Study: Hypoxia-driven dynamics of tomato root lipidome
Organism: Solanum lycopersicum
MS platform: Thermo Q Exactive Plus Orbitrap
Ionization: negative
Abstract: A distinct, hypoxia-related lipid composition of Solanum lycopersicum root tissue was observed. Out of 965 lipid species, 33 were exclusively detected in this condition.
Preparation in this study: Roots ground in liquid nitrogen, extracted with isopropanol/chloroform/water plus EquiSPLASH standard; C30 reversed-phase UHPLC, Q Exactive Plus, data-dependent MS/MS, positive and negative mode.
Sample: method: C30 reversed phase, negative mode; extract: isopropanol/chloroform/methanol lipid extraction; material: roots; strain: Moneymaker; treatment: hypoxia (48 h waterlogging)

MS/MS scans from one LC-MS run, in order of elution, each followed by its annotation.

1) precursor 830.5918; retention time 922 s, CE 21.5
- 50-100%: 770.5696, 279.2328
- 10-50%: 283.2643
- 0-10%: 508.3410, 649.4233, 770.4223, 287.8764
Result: Head-group and chain ions give phosphatidylcholine: PC 18:0_18:2, C44H84NO8P, [M+HCOO]-. Double-bond positions are not determined.
Peaks: 770.5696 = C43H81NO8P- (loss of C2H4O2) | 508.3410 = C25H51NO7P- | 283.2643 = C18H35O2- | 279.2328 = C18H31O2-

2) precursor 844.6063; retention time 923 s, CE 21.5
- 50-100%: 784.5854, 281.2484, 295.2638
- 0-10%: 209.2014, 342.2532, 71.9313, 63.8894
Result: Fragments are those of a phosphatidylcholine. Mass fits PC 18:1_19:1, C45H86NO8P, as [M+HCOO]-.
Peaks: 784.5854 = C44H83NO8P- (loss of C2H4O2) | 295.2638 = C19H35O2- | 281.2484 = C18H33O2-

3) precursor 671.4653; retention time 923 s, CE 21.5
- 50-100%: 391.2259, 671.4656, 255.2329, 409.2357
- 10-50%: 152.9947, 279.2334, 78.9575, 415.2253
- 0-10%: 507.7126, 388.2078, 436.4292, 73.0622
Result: Level 3: PA 16:0_18:2 | C37H69O8P | [M-H]-. Chain lengths come from the fragments; sn-positions and double-bond positions are open.
Peaks: 671.4656 = C37H68O8P- precursor | 415.2253 = C21H36O6P- | 409.2357 = C19H38O7P- | 391.2259 = C19H36O6P- | 279.2334 = C18H31O2- | 255.2329 = C16H31O2-

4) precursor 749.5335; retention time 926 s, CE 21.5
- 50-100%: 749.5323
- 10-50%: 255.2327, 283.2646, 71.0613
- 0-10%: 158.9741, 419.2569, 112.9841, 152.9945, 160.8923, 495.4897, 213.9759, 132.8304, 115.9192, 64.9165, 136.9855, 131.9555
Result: Lipid: PG 16:0_18:0 (C40H79O10P, [M-H]-). The spectrum gives chain length, not branching or attachment site.
Peaks: 749.5323 = C40H78O10P- precursor | 419.2569 = C21H40O6P- | 283.2646 = C18H35O2- | 255.2327 = C16H31O2-

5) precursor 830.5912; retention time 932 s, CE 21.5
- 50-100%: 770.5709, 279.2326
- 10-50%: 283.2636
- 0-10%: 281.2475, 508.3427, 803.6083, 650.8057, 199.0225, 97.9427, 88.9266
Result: Lipid: PC 18:0_18:2 (C44H84NO8P, [M+HCOO]-). Double-bond positions are not determined.
Peaks: 770.5709 = C43H81NO8P- (loss of C2H4O2) | 283.2636 = C18H35O2- | 281.2475 = C18H33O2- | 279.2326 = C18H31O2-

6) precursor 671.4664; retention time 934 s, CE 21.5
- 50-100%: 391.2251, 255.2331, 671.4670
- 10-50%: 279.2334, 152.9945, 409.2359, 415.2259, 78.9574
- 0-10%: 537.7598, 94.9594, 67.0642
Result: Head-group and chain ions give phosphatidic acid: PA 16:0_18:2, C37H69O8P, [M-H]-. Chain lengths come from the fragments; sn-positions and double-bond positions are open.
Peaks: 671.4670 = C37H68O8P- precursor | 415.2259 = C21H36O6P- | 409.2359 = C19H38O7P- | 391.2251 = C19H36O6P- | 279.2334 = C18H31O2- | 255.2331 = C16H31O2-

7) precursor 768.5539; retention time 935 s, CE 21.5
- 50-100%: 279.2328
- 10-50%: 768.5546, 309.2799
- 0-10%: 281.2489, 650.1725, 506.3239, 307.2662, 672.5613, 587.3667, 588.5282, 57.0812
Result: C43H79NO8P-; most likely C43H80NO8P as [M-H]-. No structure assigned. Likely class: Glycerophospholipids.
Peaks: 768.5546 = C43H79NO8P- precursor | 506.3239 = C25H49NO7P- | 309.2799 = C20H37O2- | 281.2489 = C18H33O2- | 279.2328 = C18H31O2-

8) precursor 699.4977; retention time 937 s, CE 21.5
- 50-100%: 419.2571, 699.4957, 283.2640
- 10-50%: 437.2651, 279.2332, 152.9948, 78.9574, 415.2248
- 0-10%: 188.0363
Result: Fragments are those of a phosphatidic acid. Mass fits PA 18:0_18:2, C39H73O8P, as [M-H]-.
Peaks: 699.4957 = C39H72O8P- precursor | 419.2571 = C21H40O6P- | 415.2248 = C21H36O6P- | 283.2640 = C18H35O2- | 279.2332 = C18H31O2- | 152.9948 = C3H6O5P-

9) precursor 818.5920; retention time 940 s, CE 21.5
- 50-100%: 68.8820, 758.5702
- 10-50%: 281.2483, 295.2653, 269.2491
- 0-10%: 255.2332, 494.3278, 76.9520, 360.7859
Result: Fragments are those of a phosphatidylcholine. Mass fits PC 35:1, C43H84NO8P, as [M+HCOO]-. Only the total of carbons and double bonds is known.
Peaks: 758.5702 = C42H81NO8P- (loss of C2H4O2) | 281.2483 = C18H33O2- | 269.2491 = C17H33O2- | 255.2332 = C16H31O2-

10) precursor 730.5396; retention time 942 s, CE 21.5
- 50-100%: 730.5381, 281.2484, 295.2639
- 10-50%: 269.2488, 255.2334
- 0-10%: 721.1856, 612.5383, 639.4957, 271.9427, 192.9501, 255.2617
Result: C40H77NO8P-; most likely C40H78NO8P as [M-H]-. No structure assigned. Likely class: Glycerophospholipids.
Peaks: 730.5381 = C40H77NO8P- precursor | 639.4957 = C34H72O8P- (loss of C6H5N) | 295.2639 = C19H35O2- | 281.2484 = C18H33O2- | 269.2488 = C17H33O2- | 255.2334 = C16H31O2-

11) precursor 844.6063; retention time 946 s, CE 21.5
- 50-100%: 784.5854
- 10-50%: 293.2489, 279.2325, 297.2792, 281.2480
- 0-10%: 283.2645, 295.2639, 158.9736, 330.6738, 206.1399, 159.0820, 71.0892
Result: [M+HCOO]- of PC 37:2, C45H86NO8P (rule-based lipid annotation).
Peaks: 784.5854 = C44H83NO8P- (loss of C2H4O2) | 297.2792 = C19H37O2- | 295.2639 = C19H35O2- | 293.2489 = C19H33O2- | 283.2645 = C18H35O2- | 281.2480 = C18H33O2- | 279.2325 = C18H31O2-

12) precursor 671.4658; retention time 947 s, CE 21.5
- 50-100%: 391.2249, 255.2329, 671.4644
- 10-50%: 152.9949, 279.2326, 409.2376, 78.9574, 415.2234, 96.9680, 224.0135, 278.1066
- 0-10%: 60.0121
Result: Lipid: PA 16:0_18:2 (C37H69O8P, [M-H]-). Chain lengths come from the fragments; sn-positions and double-bond positions are open.
Peaks: 671.4644 = C37H68O8P- precursor | 391.2249 = C19H36O6P- | 279.2326 = C18H31O2- | 278.1066 = C15H19O3P-• | 255.2329 = C16H31O2- | 152.9949 = C3H6O5P-

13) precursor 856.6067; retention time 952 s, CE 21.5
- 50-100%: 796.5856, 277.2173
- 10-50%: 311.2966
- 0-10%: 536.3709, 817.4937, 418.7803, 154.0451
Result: Head-group and chain ions give phosphatidylcholine: PC 18:3_20:0, C46H86NO8P, [M+HCOO]-.
Peaks: 796.5856 = C45H83NO8P- (loss of C2H4O2) | 536.3709 = C27H55NO7P- | 277.2173 = C18H29O2-

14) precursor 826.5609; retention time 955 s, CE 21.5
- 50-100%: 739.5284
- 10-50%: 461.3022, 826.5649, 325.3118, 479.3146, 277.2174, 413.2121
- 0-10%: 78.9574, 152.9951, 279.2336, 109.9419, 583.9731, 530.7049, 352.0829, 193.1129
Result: PS 18:3_21:0, C45H82NO10P, [M-H]-; phosphatidylserine by its class-specific fragments. Double-bond positions are not determined.
Peaks: 826.5649 = C45H81NO10P- precursor | 739.5284 = C42H76O8P- (loss of C3H5NO2) | 479.3146 = C24H48O7P- | 461.3022 = C24H46O6P- | 413.2121 = C28H29O3- | 325.3118 = C21H41O2- | 279.2336 = C18H31O2- | 277.2174 = C18H29O2- | 152.9951 = C3H6O5P-

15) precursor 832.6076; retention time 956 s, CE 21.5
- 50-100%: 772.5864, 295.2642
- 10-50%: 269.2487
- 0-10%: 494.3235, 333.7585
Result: Fragments are those of a phosphatidylcholine. Mass fits PC 17:0_19:1, C44H86NO8P, as [M+HCOO]-.
Peaks: 772.5864 = C43H83NO8P- (loss of C2H4O2) | 494.3235 = C24H49NO7P- | 295.2642 = C19H35O2- | 269.2487 = C17H33O2-

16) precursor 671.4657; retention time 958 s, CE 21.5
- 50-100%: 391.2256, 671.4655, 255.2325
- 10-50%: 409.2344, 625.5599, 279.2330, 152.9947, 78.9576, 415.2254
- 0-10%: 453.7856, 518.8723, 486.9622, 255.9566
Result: Level 3: PA 16:0_18:2 | C37H69O8P | [M-H]-.
Peaks: 671.4655 = C37H68O8P- precursor | 415.2254 = C21H36O6P- | 391.2256 = C19H36O6P- | 279.2330 = C18H31O2- | 255.2325 = C16H31O2-

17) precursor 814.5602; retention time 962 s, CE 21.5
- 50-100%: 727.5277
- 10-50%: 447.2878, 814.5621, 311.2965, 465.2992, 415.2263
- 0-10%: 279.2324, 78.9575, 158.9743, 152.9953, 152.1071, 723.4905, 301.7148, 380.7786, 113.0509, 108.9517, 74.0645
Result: C44H81NO10P-; most likely C44H82NO10P as [M-H]-. No structure assigned. Likely class: Glycerophospholipids.
Peaks: 814.5621 = C44H81NO10P- precursor | 727.5277 = C41H76O8P- (loss of C3H5NO2) | 465.2992 = C23H46O7P- | 447.2878 = C23H44O6P- | 415.2263 = C21H36O6P- | 279.2324 = C18H31O2- | 152.9953 = C3H6O5P-

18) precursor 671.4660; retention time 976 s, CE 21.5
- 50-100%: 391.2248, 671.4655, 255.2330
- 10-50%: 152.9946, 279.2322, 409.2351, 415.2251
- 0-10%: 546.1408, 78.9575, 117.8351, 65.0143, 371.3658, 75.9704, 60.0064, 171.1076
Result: [M-H]- of PA 16:0_18:2, C37H69O8P (rule-based lipid annotation). Double-bond positions are not determined.
Peaks: 671.4655 = C37H68O8P- precursor | 415.2251 = C21H36O6P- | 409.2351 = C19H38O7P- | 391.2248 = C19H36O6P- | 279.2322 = C18H31O2- | 255.2330 = C16H31O2-

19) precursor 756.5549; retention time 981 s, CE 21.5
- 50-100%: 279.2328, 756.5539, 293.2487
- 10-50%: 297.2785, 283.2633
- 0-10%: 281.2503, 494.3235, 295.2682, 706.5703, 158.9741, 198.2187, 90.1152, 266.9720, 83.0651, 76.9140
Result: C42H79NO8P-; most likely C42H80NO8P as [M-H]-. No structure assigned. Likely class: Glycerophospholipids.
Peaks: 756.5539 = C42H79NO8P- precursor | 494.3235 = C24H49NO7P- | 293.2487 = C19H33O2- | 283.2633 = C18H35O2- | 279.2328 = C18H31O2-

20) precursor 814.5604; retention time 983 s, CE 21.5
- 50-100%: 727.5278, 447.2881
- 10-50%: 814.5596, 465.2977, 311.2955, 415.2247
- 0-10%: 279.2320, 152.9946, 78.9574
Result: C44H81NO10P-; most likely C44H82NO10P as [M-H]-. No structure assigned. Likely class: Glycerophospholipids.
Peaks: 814.5596 = C44H81NO10P- precursor | 727.5278 = C41H76O8P- (loss of C3H5NO2) | 465.2977 = C23H46O7P- | 447.2881 = C23H44O6P- | 415.2247 = C21H36O6P- | 311.2955 = C20H39O2- | 279.2320 = C18H31O2-
